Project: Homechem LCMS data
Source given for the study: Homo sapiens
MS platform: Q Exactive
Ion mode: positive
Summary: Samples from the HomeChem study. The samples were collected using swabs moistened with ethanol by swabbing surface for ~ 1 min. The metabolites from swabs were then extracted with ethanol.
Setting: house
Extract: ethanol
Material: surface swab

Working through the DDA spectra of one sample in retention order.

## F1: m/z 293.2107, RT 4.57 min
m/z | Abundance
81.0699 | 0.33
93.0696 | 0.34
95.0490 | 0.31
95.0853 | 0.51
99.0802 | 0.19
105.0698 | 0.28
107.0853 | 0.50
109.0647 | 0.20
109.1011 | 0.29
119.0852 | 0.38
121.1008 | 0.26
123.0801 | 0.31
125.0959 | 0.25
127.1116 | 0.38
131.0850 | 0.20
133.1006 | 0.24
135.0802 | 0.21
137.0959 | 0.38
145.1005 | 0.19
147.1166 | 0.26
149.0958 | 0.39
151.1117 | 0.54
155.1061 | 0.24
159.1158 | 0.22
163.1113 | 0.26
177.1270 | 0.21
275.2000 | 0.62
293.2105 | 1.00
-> Ion formula C18H29O3+; adduct and structure open. (p = 1.00).
Peak formulas, by exact mass: 293.2105: precursor; 275.2000: C18H27O2+ loss of H2O; 177.1270: C12H17O+; 163.1113: C11H15O+; 159.1158: C12H15+; 155.1061: C9H15O2+; 151.1117: C10H15O+; 149.0958: C10H13O+; 147.1166: C11H15+; 145.1005: C11H13+; 137.0959: C9H13O+; 135.0802: C9H11O+; 133.1006: C10H13+; 131.0850: C10H11+; 127.1116: C8H15O+; 125.0959: C8H13O+; 123.0801: C8H11O+; 121.1008: C9H13+; 119.0852: C9H11+; 109.1011: C8H13+; 109.0647: C7H9O+; 107.0853: C8H11+; 105.0698: C8H9+; 99.0802: C6H11O+; 95.0853: C7H11+; 95.0490: C6H7O+; 93.0696: C7H9+; 81.0699: C6H9+

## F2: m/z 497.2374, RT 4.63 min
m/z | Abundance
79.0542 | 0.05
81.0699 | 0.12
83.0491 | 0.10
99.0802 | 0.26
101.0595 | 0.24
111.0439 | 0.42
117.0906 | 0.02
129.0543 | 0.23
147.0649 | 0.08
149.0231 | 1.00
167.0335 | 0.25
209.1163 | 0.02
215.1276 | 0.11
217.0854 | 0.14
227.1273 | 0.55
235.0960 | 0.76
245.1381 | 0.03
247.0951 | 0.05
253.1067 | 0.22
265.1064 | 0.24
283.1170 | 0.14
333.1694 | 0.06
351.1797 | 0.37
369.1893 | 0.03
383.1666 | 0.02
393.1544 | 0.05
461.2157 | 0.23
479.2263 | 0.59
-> Ion formula C25H37O10+; adduct and structure open. (p = 0.96).
Peak formulas, by exact mass: 479.2263: C25H35O9+ loss of H2O; 461.2157: C25H33O8+ loss of 2 H2O; 393.1544: C20H25O8+; 351.1797: C19H27O6+; 333.1694: C19H25O5+; 283.1170: C14H19O6+; 265.1064: C14H17O5+; 253.1067: C13H17O5+; 247.0951: C14H15O4+; 235.0960: C13H15O4+; 227.1273: C12H19O4+; 217.0854: C13H13O3+; 215.1276: C11H19O4+; 167.0335: C8H7O4+; 149.0231: C8H5O3+; 147.0649: C6H11O4+; 129.0543: C6H9O3+; 111.0439: C6H7O2+; 101.0595: C5H9O2+; 99.0802: C6H11O+; 83.0491: C5H7O+; 81.0699: C6H9+; 79.0542: C6H7+

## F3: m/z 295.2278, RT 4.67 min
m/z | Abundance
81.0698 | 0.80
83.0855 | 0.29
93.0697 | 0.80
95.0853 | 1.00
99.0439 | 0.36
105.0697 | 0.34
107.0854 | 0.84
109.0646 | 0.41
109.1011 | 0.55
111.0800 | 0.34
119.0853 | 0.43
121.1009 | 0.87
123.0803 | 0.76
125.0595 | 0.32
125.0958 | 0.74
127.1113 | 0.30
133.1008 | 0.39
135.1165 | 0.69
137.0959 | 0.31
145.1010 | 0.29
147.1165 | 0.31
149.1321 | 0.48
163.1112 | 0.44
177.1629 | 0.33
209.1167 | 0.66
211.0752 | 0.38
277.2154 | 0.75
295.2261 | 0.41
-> Ion C18H31O3+, likely [M+H]+ of C18H30O3; structure open. (p = 0.95).
Peak formulas, by exact mass: 295.2261: precursor; 277.2154: C18H29O2+ loss of H2O; 209.1167: C12H17O3+ loss of C6H14; 177.1629: C13H21+; 163.1112: C11H15O+; 149.1321: C11H17+; 147.1165: C11H15+; 145.1010: C11H13+; 137.0959: C9H13O+; 135.1165: C10H15+; 133.1008: C10H13+; 127.1113: C8H15O+; 125.0958: C8H13O+; 125.0595: C7H9O2+; 123.0803: C8H11O+; 121.1009: C9H13+; 119.0853: C9H11+; 111.0800: C7H11O+; 109.1011: C8H13+; 109.0646: C7H9O+; 107.0854: C8H11+; 105.0697: C8H9+; 99.0439: C5H7O2+; 95.0853: C7H11+; 93.0697: C7H9+; 83.0855: C6H11+; 81.0698: C6H9+

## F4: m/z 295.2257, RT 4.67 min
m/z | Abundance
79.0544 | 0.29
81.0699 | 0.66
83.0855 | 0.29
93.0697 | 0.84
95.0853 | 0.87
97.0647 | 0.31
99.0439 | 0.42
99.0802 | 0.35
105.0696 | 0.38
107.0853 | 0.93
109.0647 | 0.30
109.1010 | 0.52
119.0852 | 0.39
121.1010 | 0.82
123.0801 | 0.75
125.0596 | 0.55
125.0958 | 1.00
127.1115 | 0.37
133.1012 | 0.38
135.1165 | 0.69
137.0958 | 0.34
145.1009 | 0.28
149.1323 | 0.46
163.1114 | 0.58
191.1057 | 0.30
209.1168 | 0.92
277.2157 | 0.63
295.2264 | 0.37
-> Ion formula C18H31O3+; adduct and structure open. (p = 1.00).
Peak formulas, by exact mass: 295.2264: precursor; 277.2157: C18H29O2+ loss of H2O; 209.1168: C12H17O3+ loss of C6H14; 163.1114: C11H15O+; 149.1323: C11H17+; 145.1009: C11H13+; 137.0958: C9H13O+; 135.1165: C10H15+; 133.1012: C10H13+; 127.1115: C8H15O+; 125.0958: C8H13O+; 125.0596: C7H9O2+; 123.0801: C8H11O+; 121.1010: C9H13+; 119.0852: C9H11+; 109.1010: C8H13+; 109.0647: C7H9O+; 107.0853: C8H11+; 105.0696: C8H9+; 99.0802: C6H11O+; 99.0439: C5H7O2+; 97.0647: C6H9O+; 95.0853: C7H11+; 93.0697: C7H9+; 83.0855: C6H11+; 81.0699: C6H9+; 79.0544: C6H7+

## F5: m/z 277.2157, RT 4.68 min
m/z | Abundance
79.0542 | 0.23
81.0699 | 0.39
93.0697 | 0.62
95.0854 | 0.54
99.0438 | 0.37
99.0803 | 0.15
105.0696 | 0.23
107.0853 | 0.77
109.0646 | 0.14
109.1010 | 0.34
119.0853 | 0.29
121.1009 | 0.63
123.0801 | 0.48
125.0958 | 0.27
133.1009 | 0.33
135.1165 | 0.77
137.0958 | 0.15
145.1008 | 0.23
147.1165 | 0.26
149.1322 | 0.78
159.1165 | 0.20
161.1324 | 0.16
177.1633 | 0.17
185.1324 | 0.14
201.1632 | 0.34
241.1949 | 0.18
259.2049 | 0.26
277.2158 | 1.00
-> Ion formula C18H29O2+; adduct and structure open. Class: Prenol lipids. (p = 1.00).
Peak formulas, by exact mass: 277.2158: precursor; 259.2049: C18H27O+ loss of H2O; 241.1949: C18H25+ loss of 2 H2O; 201.1632: C15H21+ loss of C3H8O2; 177.1633: C13H21+; 161.1324: C12H17+; 159.1165: C12H15+; 149.1322: C11H17+; 147.1165: C11H15+; 145.1008: C11H13+; 137.0958: C9H13O+; 135.1165: C10H15+; 133.1009: C10H13+; 125.0958: C8H13O+; 123.0801: C8H11O+; 121.1009: C9H13+; 119.0853: C9H11+; 109.1010: C8H13+; 109.0646: C7H9O+; 107.0853: C8H11+; 105.0696: C8H9+; 99.0803: C6H11O+; 99.0438: C5H7O2+; 95.0854: C7H11+; 93.0697: C7H9+; 81.0699: C6H9+; 79.0542: C6H7+

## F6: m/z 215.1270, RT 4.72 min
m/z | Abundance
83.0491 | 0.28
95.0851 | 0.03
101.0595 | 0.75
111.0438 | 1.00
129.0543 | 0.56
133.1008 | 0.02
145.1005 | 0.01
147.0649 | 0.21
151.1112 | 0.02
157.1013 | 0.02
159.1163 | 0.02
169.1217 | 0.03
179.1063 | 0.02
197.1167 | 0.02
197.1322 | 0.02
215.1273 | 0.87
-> Ion formula C11H19O4+; adduct and structure open. (p = 1.00).
Peak formulas, by exact mass: 215.1273: precursor; 147.0649: C6H11O4+ loss of C5H8; 129.0543: C6H9O3+ loss of C5H10O; 111.0438: C6H7O2+; 101.0595: C5H9O2+; 83.0491: C5H7O+

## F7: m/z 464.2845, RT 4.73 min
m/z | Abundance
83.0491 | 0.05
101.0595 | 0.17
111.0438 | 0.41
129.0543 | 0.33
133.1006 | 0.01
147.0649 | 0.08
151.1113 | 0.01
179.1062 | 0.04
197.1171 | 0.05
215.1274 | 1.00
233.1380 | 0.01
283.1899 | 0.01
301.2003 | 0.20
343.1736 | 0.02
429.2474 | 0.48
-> Ion C22H42NO9+, likely [M+NH4]+ of C22H38O9; structure open. Class: Carboxylic acids and derivatives. (p = 0.99).
Peak formulas, by exact mass: 429.2474: C22H37O8+ loss of H2O + NH3; 301.2003: C16H29O5+; 215.1274: C11H19O4+; 197.1171: C11H17O3+; 147.0649: C6H11O4+; 129.0543: C6H9O3+; 111.0438: C6H7O2+; 101.0595: C5H9O2+; 83.0491: C5H7O+

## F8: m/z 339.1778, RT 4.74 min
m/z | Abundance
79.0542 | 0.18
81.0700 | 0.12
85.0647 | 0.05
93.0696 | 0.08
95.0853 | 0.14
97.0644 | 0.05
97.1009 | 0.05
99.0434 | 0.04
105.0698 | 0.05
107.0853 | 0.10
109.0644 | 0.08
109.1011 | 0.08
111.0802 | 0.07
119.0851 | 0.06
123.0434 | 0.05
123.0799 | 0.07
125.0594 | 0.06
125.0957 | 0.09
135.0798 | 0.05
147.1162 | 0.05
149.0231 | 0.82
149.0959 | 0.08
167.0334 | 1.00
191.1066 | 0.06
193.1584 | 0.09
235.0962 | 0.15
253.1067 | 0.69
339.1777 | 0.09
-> Ion C18H27O6+, likely [M+H]+ of C18H26O6; structure open. Class: Benzene and substituted derivatives. (p = 0.97).
Peak formulas, by exact mass: 339.1777: precursor; 253.1067: C13H17O5+ loss of C5H10O; 235.0962: C13H15O4+; 193.1584: C13H21O+; 191.1066: C12H15O2+; 167.0334: C8H7O4+; 149.0959: C10H13O+; 149.0231: C8H5O3+; 147.1162: C11H15+; 135.0798: C9H11O+; 125.0957: C8H13O+; 125.0594: C7H9O2+; 123.0799: C8H11O+; 123.0434: C7H7O2+; 119.0851: C9H11+; 111.0802: C7H11O+; 109.1011: C8H13+; 109.0644: C7H9O+; 107.0853: C8H11+; 105.0698: C8H9+; 99.0434: C5H7O2+; 97.1009: C7H13+; 97.0644: C6H9O+; 95.0853: C7H11+; 93.0696: C7H9+; 85.0647: C5H9O+; 81.0700: C6H9+; 79.0542: C6H7+
Candidates for C18H26O6 [M+H]+, with the chance of each: bis(3-hydroxy-2,2-dimethylpropyl) benzene-1,4-dicarboxylate, CC(C)(CO)COC(=O)c1ccc(C(=O)OCC(C)(C)CO)cc1 18%; bis(5-hydroxypentyl) benzene-1,4-dicarboxylate, O=C(OCCCCCO)c1ccc(C(=O)OCCCCCO)cc1 11%; other 71%

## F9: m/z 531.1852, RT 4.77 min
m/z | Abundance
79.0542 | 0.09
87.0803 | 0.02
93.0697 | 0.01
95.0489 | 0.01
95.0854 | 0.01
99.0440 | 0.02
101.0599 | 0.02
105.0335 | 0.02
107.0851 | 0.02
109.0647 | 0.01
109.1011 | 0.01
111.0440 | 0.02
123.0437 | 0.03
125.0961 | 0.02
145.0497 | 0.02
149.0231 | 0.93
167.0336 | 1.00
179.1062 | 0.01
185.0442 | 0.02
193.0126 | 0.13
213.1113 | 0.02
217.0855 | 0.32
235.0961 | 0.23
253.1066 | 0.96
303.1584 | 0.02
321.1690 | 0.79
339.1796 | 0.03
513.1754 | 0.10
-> Ion formula probably C27H31O11+. (p = 0.81).
Peak formulas, by exact mass: 513.1754: C27H29O10+ loss of H2O; 321.1690: C18H25O5+; 253.1066: C13H17O5+; 235.0961: C13H15O4+; 217.0855: C13H13O3+; 193.0126: C9H5O5+; 167.0336: C8H7O4+; 149.0231: C8H5O3+; 79.0542: C6H7+

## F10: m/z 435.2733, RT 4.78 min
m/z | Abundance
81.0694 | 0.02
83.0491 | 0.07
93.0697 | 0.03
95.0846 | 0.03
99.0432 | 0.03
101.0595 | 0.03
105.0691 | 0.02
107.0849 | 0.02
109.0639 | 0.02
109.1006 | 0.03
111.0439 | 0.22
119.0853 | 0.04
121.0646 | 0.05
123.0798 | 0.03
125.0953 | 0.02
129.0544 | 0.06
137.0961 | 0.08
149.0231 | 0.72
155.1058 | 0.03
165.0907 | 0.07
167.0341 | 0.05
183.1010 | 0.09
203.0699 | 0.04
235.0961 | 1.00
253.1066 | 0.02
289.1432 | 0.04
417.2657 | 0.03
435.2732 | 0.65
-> Ion formula probably C25H39O6+. (p = 0.76).
Peak formulas, by exact mass: 435.2732: precursor; 235.0961: C13H15O4+; 203.0699: C12H11O3+; 183.1010: C10H15O3+; 167.0341: C8H7O4+; 165.0907: C10H13O2+; 149.0231: C8H5O3+; 137.0961: C9H13O+; 129.0544: C6H9O3+; 121.0646: C8H9O+; 111.0439: C6H7O2+; 83.0491: C5H7O+

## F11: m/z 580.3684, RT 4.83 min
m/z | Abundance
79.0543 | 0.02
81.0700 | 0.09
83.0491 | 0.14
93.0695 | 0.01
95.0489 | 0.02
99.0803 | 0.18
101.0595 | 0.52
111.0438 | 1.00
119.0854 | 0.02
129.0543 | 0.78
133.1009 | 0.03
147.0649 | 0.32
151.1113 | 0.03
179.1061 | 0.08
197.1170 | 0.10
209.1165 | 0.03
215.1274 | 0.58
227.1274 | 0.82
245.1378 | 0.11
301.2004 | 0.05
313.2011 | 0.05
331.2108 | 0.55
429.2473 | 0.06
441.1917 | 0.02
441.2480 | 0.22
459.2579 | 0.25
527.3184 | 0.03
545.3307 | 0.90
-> Ion C28H54NO11+, likely [M+NH4]+ of C28H50O11; structure open. (p = 0.99).
Peak formulas, by exact mass: 545.3307: C28H49O10+ loss of H2O + NH3; 331.2108: C17H31O6+; 313.2011: C17H29O5+; 301.2004: C16H29O5+; 245.1378: C12H21O5+; 227.1274: C12H19O4+; 215.1274: C11H19O4+; 197.1170: C11H17O3+; 179.1061: C11H15O2+; 147.0649: C6H11O4+; 129.0543: C6H9O3+; 111.0438: C6H7O2+; 101.0595: C5H9O2+; 99.0803: C6H11O+; 83.0491: C5H7O+; 81.0700: C6H9+

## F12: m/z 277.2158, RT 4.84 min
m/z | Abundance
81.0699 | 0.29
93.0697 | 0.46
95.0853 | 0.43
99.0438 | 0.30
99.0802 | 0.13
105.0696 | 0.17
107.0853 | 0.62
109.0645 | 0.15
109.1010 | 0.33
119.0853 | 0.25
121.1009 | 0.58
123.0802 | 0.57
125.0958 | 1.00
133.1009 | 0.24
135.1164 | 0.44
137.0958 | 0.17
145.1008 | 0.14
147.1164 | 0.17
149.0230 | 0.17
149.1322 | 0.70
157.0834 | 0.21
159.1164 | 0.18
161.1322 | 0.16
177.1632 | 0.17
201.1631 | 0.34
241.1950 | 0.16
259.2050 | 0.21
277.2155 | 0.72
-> Ion formula C18H29O2+; adduct and structure open. Class: Prenol lipids. (p = 1.00).
Peak formulas, by exact mass: 277.2155: precursor; 259.2050: C18H27O+ loss of H2O; 241.1950: C18H25+ loss of 2 H2O; 201.1631: C15H21+ loss of C3H8O2; 177.1632: C13H21+; 161.1322: C12H17+; 159.1164: C12H15+; 149.1322: C11H17+; 147.1164: C11H15+; 145.1008: C11H13+; 137.0958: C9H13O+; 135.1164: C10H15+; 133.1009: C10H13+; 125.0958: C8H13O+; 123.0802: C8H11O+; 121.1009: C9H13+; 119.0853: C9H11+; 109.1010: C8H13+; 109.0645: C7H9O+; 107.0853: C8H11+; 105.0696: C8H9+; 99.0802: C6H11O+; 99.0438: C5H7O2+; 95.0853: C7H11+; 93.0697: C7H9+; 81.0699: C6H9+

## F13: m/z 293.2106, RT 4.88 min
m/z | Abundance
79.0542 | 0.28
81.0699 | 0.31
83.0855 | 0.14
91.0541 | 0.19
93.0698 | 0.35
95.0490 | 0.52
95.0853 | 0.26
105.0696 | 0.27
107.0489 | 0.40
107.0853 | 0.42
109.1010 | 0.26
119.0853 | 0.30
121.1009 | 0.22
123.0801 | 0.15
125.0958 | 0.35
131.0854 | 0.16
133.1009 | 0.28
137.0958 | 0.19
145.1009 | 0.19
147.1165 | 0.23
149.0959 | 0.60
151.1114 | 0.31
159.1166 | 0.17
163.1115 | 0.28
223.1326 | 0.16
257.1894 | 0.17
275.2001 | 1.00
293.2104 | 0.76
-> Ion formula C18H29O3+; adduct and structure open. (p = 1.00).
Peak formulas, by exact mass: 293.2104: precursor; 275.2001: C18H27O2+ loss of H2O; 257.1894: C18H25O+ loss of 2 H2O; 223.1326: C13H19O3+ loss of C5H10; 163.1115: C11H15O+; 159.1166: C12H15+; 151.1114: C10H15O+; 149.0959: C10H13O+; 147.1165: C11H15+; 145.1009: C11H13+; 137.0958: C9H13O+; 133.1009: C10H13+; 131.0854: C10H11+; 125.0958: C8H13O+; 123.0801: C8H11O+; 121.1009: C9H13+; 119.0853: C9H11+; 109.1010: C8H13+; 107.0853: C8H11+; 107.0489: C7H7O+; 105.0696: C8H9+; 95.0853: C7H11+; 95.0490: C6H7O+; 93.0698: C7H9+; 91.0541: C7H7+; 83.0855: C6H11+; 81.0699: C6H9+; 79.0542: C6H7+

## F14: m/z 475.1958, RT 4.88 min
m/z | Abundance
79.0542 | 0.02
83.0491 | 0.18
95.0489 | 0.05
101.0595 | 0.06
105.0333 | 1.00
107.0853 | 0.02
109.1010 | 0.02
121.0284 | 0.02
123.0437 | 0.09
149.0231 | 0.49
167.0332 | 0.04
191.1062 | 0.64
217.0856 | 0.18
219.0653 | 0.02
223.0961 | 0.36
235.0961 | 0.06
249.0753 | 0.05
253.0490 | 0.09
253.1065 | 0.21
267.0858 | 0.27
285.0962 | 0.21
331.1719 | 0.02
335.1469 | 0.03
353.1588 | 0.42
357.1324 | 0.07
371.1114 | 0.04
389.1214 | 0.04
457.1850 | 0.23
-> Ion formula probably C25H31O9+. (p = 0.78).
Peak formulas, by exact mass: 457.1850: C25H29O8+ loss of H2O; 357.1324: C20H21O6+; 353.1588: C18H25O7+; 285.0962: C13H17O7+; 267.0858: C13H15O6+; 253.1065: C13H17O5+; 253.0490: C15H9O4+; 249.0753: C13H13O5+; 235.0961: C13H15O4+; 223.0961: C12H15O4+; 217.0856: C13H13O3+; 191.1062: C12H15O2+; 167.0332: C8H7O4+; 149.0231: C8H5O3+; 123.0437: C7H7O2+; 105.0333: C7H5O+; 101.0595: C5H9O2+; 95.0489: C6H7O+; 83.0491: C5H7O+

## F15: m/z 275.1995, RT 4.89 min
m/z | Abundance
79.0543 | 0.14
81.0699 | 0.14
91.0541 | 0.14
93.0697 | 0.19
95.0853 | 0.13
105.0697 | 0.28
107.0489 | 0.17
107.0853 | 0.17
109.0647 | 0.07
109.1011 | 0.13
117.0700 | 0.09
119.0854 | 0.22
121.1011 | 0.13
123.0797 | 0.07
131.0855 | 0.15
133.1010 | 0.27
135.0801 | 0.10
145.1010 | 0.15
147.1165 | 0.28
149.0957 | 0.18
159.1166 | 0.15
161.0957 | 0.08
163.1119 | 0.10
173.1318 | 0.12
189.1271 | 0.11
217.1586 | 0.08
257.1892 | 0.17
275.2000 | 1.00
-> Ion formula C18H27O2+; adduct and structure open. Class: Fatty Acyls. (p = 1.00).
Peak formulas, by exact mass: 275.2000: precursor; 257.1892: C18H25O+ loss of H2O; 217.1586: C15H21O+ loss of C3H6O; 189.1271: C13H17O+ loss of C5H10O; 173.1318: C13H17+; 163.1119: C11H15O+; 161.0957: C11H13O+; 159.1166: C12H15+; 149.0957: C10H13O+; 147.1165: C11H15+; 145.1010: C11H13+; 135.0801: C9H11O+; 133.1010: C10H13+; 131.0855: C10H11+; 123.0797: C8H11O+; 121.1011: C9H13+; 119.0854: C9H11+; 117.0700: C9H9+; 109.1011: C8H13+; 109.0647: C7H9O+; 107.0853: C8H11+; 107.0489: C7H7O+; 105.0697: C8H9+; 95.0853: C7H11+; 93.0697: C7H9+; 91.0541: C7H7+; 81.0699: C6H9+; 79.0543: C6H7+

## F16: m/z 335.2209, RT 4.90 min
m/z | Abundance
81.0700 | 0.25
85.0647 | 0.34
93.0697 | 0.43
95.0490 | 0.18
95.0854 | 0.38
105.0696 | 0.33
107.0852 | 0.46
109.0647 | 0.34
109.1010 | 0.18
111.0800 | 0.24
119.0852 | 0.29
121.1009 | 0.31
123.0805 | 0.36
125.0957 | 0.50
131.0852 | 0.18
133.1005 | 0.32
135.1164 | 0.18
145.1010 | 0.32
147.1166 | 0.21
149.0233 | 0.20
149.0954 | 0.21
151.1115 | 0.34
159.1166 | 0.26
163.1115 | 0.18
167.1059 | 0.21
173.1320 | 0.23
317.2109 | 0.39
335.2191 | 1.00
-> Ion formula C20H31O4+; adduct and structure open. (p = 1.00).
Peak formulas, by exact mass: 335.2191: precursor; 317.2109: C20H29O3+ loss of H2O; 173.1320: C13H17+; 167.1059: C10H15O2+; 163.1115: C11H15O+; 159.1166: C12H15+; 151.1115: C10H15O+; 149.0954: C10H13O+; 149.0233: C8H5O3+; 147.1166: C11H15+; 145.1010: C11H13+; 135.1164: C10H15+; 133.1005: C10H13+; 131.0852: C10H11+; 125.0957: C8H13O+; 123.0805: C8H11O+; 121.1009: C9H13+; 119.0852: C9H11+; 111.0800: C7H11O+; 109.1010: C8H13+; 109.0647: C7H9O+; 107.0852: C8H11+; 105.0696: C8H9+; 95.0854: C7H11+; 95.0490: C6H7O+; 93.0697: C7H9+; 85.0647: C5H9O+; 81.0700: C6H9+

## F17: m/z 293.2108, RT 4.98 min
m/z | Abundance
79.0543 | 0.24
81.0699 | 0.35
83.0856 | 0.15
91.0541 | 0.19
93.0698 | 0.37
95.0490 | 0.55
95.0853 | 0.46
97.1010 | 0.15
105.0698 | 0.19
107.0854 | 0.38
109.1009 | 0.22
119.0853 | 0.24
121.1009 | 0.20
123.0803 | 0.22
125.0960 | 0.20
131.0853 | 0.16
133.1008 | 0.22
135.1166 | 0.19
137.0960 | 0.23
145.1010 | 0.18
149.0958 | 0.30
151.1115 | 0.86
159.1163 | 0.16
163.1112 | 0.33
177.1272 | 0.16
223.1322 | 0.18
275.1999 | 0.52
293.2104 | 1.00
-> Ion formula C18H29O3+; adduct and structure open. (p = 1.00).
Peak formulas, by exact mass: 293.2104: precursor; 275.1999: C18H27O2+ loss of H2O; 223.1322: C13H19O3+ loss of C5H10; 177.1272: C12H17O+; 163.1112: C11H15O+; 159.1163: C12H15+; 151.1115: C10H15O+; 149.0958: C10H13O+; 145.1010: C11H13+; 137.0960: C9H13O+; 135.1166: C10H15+; 133.1008: C10H13+; 131.0853: C10H11+; 125.0960: C8H13O+; 123.0803: C8H11O+; 121.1009: C9H13+; 119.0853: C9H11+; 109.1009: C8H13+; 107.0854: C8H11+; 105.0698: C8H9+; 97.1010: C7H13+; 95.0853: C7H11+; 95.0490: C6H7O+; 93.0698: C7H9+; 91.0541: C7H7+; 83.0856: C6H11+; 81.0699: C6H9+; 79.0543: C6H7+

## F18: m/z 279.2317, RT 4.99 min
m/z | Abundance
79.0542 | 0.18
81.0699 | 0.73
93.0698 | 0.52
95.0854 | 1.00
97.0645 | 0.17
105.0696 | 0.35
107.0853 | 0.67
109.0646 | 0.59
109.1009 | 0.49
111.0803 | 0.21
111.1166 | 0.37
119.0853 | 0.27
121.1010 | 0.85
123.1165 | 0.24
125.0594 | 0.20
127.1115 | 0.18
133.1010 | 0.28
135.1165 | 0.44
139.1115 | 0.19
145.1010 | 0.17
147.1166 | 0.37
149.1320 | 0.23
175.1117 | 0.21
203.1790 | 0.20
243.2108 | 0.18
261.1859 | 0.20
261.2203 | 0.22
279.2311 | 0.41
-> Ion formula C18H31O2+; adduct and structure open. (p = 1.00).
Peak formulas, by exact mass: 279.2311: precursor; 261.2203: C18H29O+ loss of H2O; 243.2108: C18H27+ loss of 2 H2O; 203.1790: C15H23+ loss of C3H8O2; 149.1320: C11H17+; 147.1166: C11H15+; 145.1010: C11H13+; 139.1115: C9H15O+; 135.1165: C10H15+; 133.1010: C10H13+; 127.1115: C8H15O+; 125.0594: C7H9O2+; 123.1165: C9H15+; 121.1010: C9H13+; 119.0853: C9H11+; 111.1166: C8H15+; 111.0803: C7H11O+; 109.1009: C8H13+; 109.0646: C7H9O+; 107.0853: C8H11+; 105.0696: C8H9+; 97.0645: C6H9O+; 95.0854: C7H11+; 93.0698: C7H9+; 81.0699: C6H9+; 79.0542: C6H7+

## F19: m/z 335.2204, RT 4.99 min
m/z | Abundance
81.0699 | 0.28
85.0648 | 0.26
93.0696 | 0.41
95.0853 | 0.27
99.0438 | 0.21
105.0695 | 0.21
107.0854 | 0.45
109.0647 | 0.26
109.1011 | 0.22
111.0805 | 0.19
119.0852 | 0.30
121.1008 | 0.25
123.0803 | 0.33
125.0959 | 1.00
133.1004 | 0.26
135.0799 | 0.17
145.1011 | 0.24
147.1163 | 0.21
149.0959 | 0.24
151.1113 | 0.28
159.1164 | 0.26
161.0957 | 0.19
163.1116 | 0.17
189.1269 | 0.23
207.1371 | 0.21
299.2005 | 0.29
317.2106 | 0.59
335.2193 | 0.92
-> Ion formula C20H31O4+; adduct and structure open. (p = 1.00).
Peak formulas, by exact mass: 335.2193: precursor; 317.2106: C20H29O3+ loss of H2O; 299.2005: C20H27O2+ loss of 2 H2O; 207.1371: C13H19O2+; 189.1269: C13H17O+; 163.1116: C11H15O+; 161.0957: C11H13O+; 159.1164: C12H15+; 151.1113: C10H15O+; 149.0959: C10H13O+; 147.1163: C11H15+; 145.1011: C11H13+; 135.0799: C9H11O+; 133.1004: C10H13+; 125.0959: C8H13O+; 123.0803: C8H11O+; 121.1008: C9H13+; 119.0852: C9H11+; 111.0805: C7H11O+; 109.1011: C8H13+; 109.0647: C7H9O+; 107.0854: C8H11+; 105.0695: C8H9+; 99.0438: C5H7O2+; 95.0853: C7H11+; 93.0696: C7H9+; 85.0648: C5H9O+; 81.0699: C6H9+

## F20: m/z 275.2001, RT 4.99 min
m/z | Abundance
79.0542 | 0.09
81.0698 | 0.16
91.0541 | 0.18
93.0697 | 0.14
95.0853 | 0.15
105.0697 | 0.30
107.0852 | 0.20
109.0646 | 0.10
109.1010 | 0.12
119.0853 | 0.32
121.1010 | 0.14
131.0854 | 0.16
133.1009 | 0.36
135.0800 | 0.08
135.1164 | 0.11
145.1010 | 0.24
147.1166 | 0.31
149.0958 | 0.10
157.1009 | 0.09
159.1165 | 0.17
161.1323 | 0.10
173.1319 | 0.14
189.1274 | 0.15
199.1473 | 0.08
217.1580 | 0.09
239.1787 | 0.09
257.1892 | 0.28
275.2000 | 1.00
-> Ion formula C18H27O2+; adduct and structure open. Class: Fatty Acyls. (p = 1.00).
Peak formulas, by exact mass: 275.2000: precursor; 257.1892: C18H25O+ loss of H2O; 239.1787: C18H23+ loss of 2 H2O; 217.1580: C15H21O+ loss of C3H6O; 199.1473: C15H19+ loss of C3H8O2; 189.1274: C13H17O+ loss of C5H10O; 173.1319: C13H17+; 161.1323: C12H17+; 159.1165: C12H15+; 157.1009: C12H13+; 149.0958: C10H13O+; 147.1166: C11H15+; 145.1010: C11H13+; 135.1164: C10H15+; 135.0800: C9H11O+; 133.1009: C10H13+; 131.0854: C10H11+; 121.1010: C9H13+; 119.0853: C9H11+; 109.1010: C8H13+; 109.0646: C7H9O+; 107.0852: C8H11+; 105.0697: C8H9+; 95.0853: C7H11+; 93.0697: C7H9+; 91.0541: C7H7+; 81.0698: C6H9+; 79.0542: C6H7+
